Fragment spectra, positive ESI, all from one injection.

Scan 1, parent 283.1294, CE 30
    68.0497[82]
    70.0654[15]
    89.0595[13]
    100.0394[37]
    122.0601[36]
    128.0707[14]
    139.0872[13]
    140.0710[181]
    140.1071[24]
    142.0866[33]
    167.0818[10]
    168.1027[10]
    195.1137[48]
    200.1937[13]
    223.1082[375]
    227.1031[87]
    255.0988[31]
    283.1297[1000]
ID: The ion is C13H19N2O5+. Likely class: Carboxylic acids and derivatives. Observed at 140 s.
Peaks: 283.1297 = C13H19N2O5+ (precursor); 255.0988 = C11H15N2O5+; 227.1031 = C10H15N2O4+; 223.1082 = C11H15N2O3+; 195.1137 = C10H15N2O2+; 142.0866 = C7H12NO2+; 140.1071 = C8H14NO+; 140.0710 = C7H10NO2+; 122.0601 = C7H8NO+; 100.0394 = C4H6NO2+; 68.0497 = C4H6N+

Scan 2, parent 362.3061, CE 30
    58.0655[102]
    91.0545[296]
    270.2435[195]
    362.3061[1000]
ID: The ion is C23H40NO2+. Likely class: Benzene and substituted derivatives. Observed at 142 s.
Peaks: 362.3061 = C23H40NO2+ (precursor); 270.2435 = C16H32NO2+; 91.0545 = C7H7+; 58.0655 = C3H8N+

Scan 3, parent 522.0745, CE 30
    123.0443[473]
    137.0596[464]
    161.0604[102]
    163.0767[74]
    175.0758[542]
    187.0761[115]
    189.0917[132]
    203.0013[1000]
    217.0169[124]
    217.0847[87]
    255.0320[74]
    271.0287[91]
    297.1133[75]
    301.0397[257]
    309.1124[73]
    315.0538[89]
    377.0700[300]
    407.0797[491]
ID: Ion C19H24NO12S2+, likely [M+NH4]+ of C19H20O12S2; structure open. Likely class: Furanoid lignans. Observed at 133 s.
Possible structures for C19H20O12S2 [M+NH4]+ (probability): COc1cc(C2OCC3C(c4ccc(OS(=O)(=O)O)c(O)c4)OCC23)ccc1OS(=O)(=O)O (in silico), p=0.09; COc1cc(C2OCC3C(c4ccc(O)c(OS(=O)(=O)O)c4)OCC23)ccc1OS(=O)(=O)O (in silico), p=0.06; other, p=0.85
Peaks: 377.0700 = C18H17O7S+; 315.0538 = C13H15O7S+; 297.1133 = C18H17O4+; 271.0287 = C11H11O6S+; 217.0169 = C8H9O5S+; 203.0013 = C7H7O5S+; 189.0917 = C12H13O2+; 187.0761 = C12H11O2+; 175.0758 = C11H11O2+; 163.0767 = C10H11O2+; 161.0604 = C10H9O2+; 137.0596 = C8H9O2+; 123.0443 = C7H7O2+

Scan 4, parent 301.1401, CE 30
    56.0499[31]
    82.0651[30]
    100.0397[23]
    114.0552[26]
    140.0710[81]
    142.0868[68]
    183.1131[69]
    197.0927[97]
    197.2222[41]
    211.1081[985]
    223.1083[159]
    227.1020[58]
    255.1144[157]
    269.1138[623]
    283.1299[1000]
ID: The ion is C13H21N2O6+. Observed at 153 s.
Peaks: 283.1299 = C13H19N2O5+; 269.1138 = C12H17N2O5+; 223.1083 = C11H15N2O3+; 211.1081 = C10H15N2O3+; 197.0927 = C9H13N2O3+; 183.1131 = C9H15N2O2+; 142.0868 = C7H12NO2+; 140.0710 = C7H10NO2+

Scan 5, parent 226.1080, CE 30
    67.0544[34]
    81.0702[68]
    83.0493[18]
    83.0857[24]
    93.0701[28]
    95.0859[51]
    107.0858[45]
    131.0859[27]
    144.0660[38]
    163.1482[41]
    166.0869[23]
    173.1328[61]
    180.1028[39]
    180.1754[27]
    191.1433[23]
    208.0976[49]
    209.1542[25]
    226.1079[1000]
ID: The ion is C11H16NO4+. Observed at 149 s.
Peaks: 226.1079 = C11H16NO4+ (precursor); 208.0976 = C11H14NO3+; 180.1028 = C10H14NO2+; 166.0869 = C9H12NO2+; 144.0660 = C6H10NO3+; 131.0859 = C10H11+; 107.0858 = C8H11+; 95.0859 = C7H11+; 93.0701 = C7H9+; 83.0857 = C6H11+; 83.0493 = C5H7O+; 81.0702 = C6H9+; 67.0544 = C5H7+

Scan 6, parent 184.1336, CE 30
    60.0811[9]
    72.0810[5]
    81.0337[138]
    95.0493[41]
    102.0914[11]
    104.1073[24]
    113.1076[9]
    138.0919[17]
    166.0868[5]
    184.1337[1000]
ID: The ion is C10H18NO2+. Observed at 153 s.
Peaks: 184.1337 = C10H18NO2+ (precursor); 138.0919 = C8H12NO+; 104.1073 = C5H14NO+; 102.0914 = C5H12NO+; 95.0493 = C6H7O+; 81.0337 = C5H5O+; 60.0811 = C3H10N+

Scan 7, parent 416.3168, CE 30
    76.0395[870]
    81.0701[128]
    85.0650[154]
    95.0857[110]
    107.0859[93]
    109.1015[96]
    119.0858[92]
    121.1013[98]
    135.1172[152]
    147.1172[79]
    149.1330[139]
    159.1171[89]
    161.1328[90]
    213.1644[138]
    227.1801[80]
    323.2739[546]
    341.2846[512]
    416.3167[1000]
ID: The ion is C26H42NO3+. Likely class: Steroids and steroid derivatives. Observed at 154 s.
Peaks: 416.3167 = C26H42NO3+ (precursor); 341.2846 = C24H37O+; 323.2739 = C24H35+; 227.1801 = C17H23+; 213.1644 = C16H21+; 161.1328 = C12H17+; 159.1171 = C12H15+; 149.1330 = C11H17+; 147.1172 = C11H15+; 135.1172 = C10H15+; 121.1013 = C9H13+; 119.0858 = C9H11+; 109.1015 = C8H13+; 107.0859 = C8H11+; 95.0857 = C7H11+; 85.0650 = C5H9O+; 81.0701 = C6H9+; 76.0395 = C2H6NO2+

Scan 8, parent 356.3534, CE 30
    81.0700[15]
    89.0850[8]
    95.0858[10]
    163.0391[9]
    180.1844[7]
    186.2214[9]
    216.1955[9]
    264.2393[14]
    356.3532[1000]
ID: The ion is C22H46NO2+. Observed at 131 s.
Peaks: 356.3532 = C22H46NO2+ (precursor); 216.1955 = C12H26NO2+; 186.2214 = C12H28N+; 95.0858 = C7H11+; 81.0700 = C6H9+

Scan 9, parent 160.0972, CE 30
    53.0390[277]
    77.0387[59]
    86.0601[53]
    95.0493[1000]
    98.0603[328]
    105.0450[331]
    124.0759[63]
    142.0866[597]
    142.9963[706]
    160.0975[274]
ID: Ion C7H14NO3+, likely [M+H]+ of C7H13NO3; structure open. Observed at 144 s.
Possible structures for C7H13NO3 [M+H]+ (probability): calystegine A3, OC1CC2CCC(O)(N2)C1O, p=0.13; 8-azabicyclo[3.2.1]octane-1,2,7-triol, OC1CCC2CC(O)C1(O)N2, p=0.08; other, p=0.79
Peaks: 160.0975 = C7H14NO3+ (precursor); 142.0866 = C7H12NO2+; 124.0759 = C7H10NO+; 98.0603 = C5H8NO+; 95.0493 = C6H7O+; 86.0601 = C4H8NO+; 77.0387 = C6H5+; 53.0390 = C4H5+

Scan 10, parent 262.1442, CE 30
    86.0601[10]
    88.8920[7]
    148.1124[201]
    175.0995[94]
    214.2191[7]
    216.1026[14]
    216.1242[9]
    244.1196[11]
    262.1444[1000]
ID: The ion is C15H20NO3+. Observed at 151 s.
Peaks: 262.1444 = C15H20NO3+ (precursor); 216.1026 = C13H14NO2+; 175.0995 = C11H13NO+•; 148.1124 = C10H14N+; 86.0601 = C4H8NO+

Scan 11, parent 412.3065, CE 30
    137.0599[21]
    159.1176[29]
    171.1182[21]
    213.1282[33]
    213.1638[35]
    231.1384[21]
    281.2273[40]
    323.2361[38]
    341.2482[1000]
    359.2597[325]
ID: The ion is C23H42NO5+. Likely class: Steroids and steroid derivatives. Observed at 145 s.
Peaks: 359.2597 = C23H35O3+; 341.2482 = C23H33O2+; 281.2273 = C21H29+

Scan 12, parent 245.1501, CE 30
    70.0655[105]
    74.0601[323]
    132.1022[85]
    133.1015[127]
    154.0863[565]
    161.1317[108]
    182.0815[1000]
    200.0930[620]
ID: The ion is C11H21N2O4+. Likely class: Carboxylic acids and derivatives. Observed at 126 s.
Peaks: 200.0930 = C9H14NO4+; 182.0815 = C9H12NO3+; 154.0863 = C8H12NO2+; 133.1015 = C10H13+; 132.1022 = C6H14NO2+; 74.0601 = C3H8NO+; 70.0655 = C4H8N+

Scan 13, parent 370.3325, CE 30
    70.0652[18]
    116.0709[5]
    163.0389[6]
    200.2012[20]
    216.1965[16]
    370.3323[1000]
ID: Best ion formula, uncertain: C22H44NO3+. Observed at 148 s.
Peaks: 370.3323 = C22H44NO3+ (precursor); 216.1965 = C12H26NO2+; 200.2012 = C12H26NO+; 116.0709 = C5H10NO2+; 70.0652 = C4H8N+

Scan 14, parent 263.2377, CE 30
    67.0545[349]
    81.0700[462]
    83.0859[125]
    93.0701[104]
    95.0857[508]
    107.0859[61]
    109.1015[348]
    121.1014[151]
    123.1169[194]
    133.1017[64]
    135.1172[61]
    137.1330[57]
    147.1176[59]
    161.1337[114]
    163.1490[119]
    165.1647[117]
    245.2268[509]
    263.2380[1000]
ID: The ion is C18H31O+. Likely class: Fatty Acyls. Observed at 129 s.
Peaks: 263.2380 = C18H31O+ (precursor); 245.2268 = C18H29+; 165.1647 = C12H21+; 163.1490 = C12H19+; 161.1337 = C12H17+; 147.1176 = C11H15+; 137.1330 = C10H17+; 135.1172 = C10H15+; 133.1017 = C10H13+; 123.1169 = C9H15+; 121.1014 = C9H13+; 109.1015 = C8H13+; 107.0859 = C8H11+; 95.0857 = C7H11+; 93.0701 = C7H9+; 83.0859 = C6H11+; 81.0700 = C6H9+; 67.0545 = C5H7+

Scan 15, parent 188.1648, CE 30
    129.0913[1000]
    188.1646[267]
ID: The ion is C10H22NO2+. Observed at 147 s.
Peaks: 188.1646 = C10H22NO2+ (precursor); 129.0913 = C7H13O2+

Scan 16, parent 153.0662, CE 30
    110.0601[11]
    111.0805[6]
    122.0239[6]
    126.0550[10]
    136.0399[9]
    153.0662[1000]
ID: Best structure, with high confidence: N1-Methyl-2-pyridone-5-carboxamide, Cn1cc(C(N)=O)ccc1=O (C7H8N2O2, [M+H]+). Likely class: Pyridines and derivatives. Observed at 137 s.
Possible structures for C7H8N2O2 [M+H]+ (probability): N1-Methyl-2-pyridone-5-carboxamide, Cn1cc(C(N)=O)ccc1=O, p=0.93; other, p=0.07
Peaks: 153.0662 = C7H9N2O2+ (precursor); 136.0399 = C7H6NO2+; 126.0550 = C6H8NO2+; 122.0239 = C6H4NO2+; 110.0601 = C6H8NO+

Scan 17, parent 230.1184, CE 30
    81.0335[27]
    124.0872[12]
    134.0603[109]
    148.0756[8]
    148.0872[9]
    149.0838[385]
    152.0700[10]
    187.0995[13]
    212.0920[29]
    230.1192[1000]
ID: Best ion formula, uncertain: C14H16NO2+. Observed at 149 s.
Peaks: 230.1192 = C14H16NO2+ (precursor); 149.0838 = C9H11NO+•; 134.0603 = C8H8NO+; 81.0335 = C5H5O+

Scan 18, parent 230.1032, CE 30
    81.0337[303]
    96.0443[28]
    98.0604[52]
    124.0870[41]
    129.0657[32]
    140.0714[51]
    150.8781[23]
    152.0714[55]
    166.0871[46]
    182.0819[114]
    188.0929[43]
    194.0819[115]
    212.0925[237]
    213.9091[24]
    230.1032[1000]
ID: Best ion formula, uncertain: C10H16NO5+. Observed at 146 s.
Possible structures for C10H17NO6 [M+H-H2O]+ (probability): C=CC(=O)N(C)C1C(O)OC(CO)C(O)C1O, p=0.10; CC(=O)N(C(C)=O)C1COC(CO)C(O)C1O (in silico), p=0.05; other, p=0.85
Peaks: 230.1032 = C10H16NO5+ (precursor); 212.0925 = C10H14NO4+; 194.0819 = C10H12NO3+; 188.0929 = C8H14NO4+; 182.0819 = C9H12NO3+; 166.0871 = C9H12NO2+; 152.0714 = C8H10NO2+; 140.0714 = C7H10NO2+; 98.0604 = C5H8NO+; 96.0443 = C5H6NO+; 81.0337 = C5H5O+

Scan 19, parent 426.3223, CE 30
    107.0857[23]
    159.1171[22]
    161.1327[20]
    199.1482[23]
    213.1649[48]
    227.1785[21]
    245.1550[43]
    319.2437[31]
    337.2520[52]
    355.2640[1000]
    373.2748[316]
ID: cholic acid, C24H40O5, [M+NH4]+, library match (level 2). SMILES CC(CCC(=O)O)C1CCC2C3C(O)CC4CC(O)CCC4(C)C3CC(O)C12C. Class: Lipids and lipid-like molecules / Steroids and steroid derivatives. Observed at 137 s.
Peaks: 373.2748 = C24H37O3+; 355.2640 = C24H35O2+; 213.1649 = C16H21+; 199.1482 = C15H19+; 161.1327 = C12H17+; 159.1171 = C12H15+; 107.0857 = C8H11+

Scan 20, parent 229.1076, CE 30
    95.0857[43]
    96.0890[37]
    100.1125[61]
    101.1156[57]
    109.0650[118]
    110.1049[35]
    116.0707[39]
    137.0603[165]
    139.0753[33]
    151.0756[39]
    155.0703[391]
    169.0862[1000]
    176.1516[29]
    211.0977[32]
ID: Ion C11H17O5+, likely [M+H]+ of C11H16O5; structure open. Observed at 131 s.
Peaks: 169.0862 = C9H13O3+; 155.0703 = C8H11O3+; 137.0603 = C8H9O2+; 109.0650 = C7H9O+; 95.0857 = C7H11+

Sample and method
Organism or sample type: Homo sapiens
MS platform: Thermo Q Exactive Plus Orbitrap
Study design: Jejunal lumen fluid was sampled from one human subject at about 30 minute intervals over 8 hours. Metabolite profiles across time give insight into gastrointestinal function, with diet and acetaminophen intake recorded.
Material: jejunum lumen supernatant
Time: time point 11
Method: HILIC, positive mode
This injection: factor: Time point 11
Data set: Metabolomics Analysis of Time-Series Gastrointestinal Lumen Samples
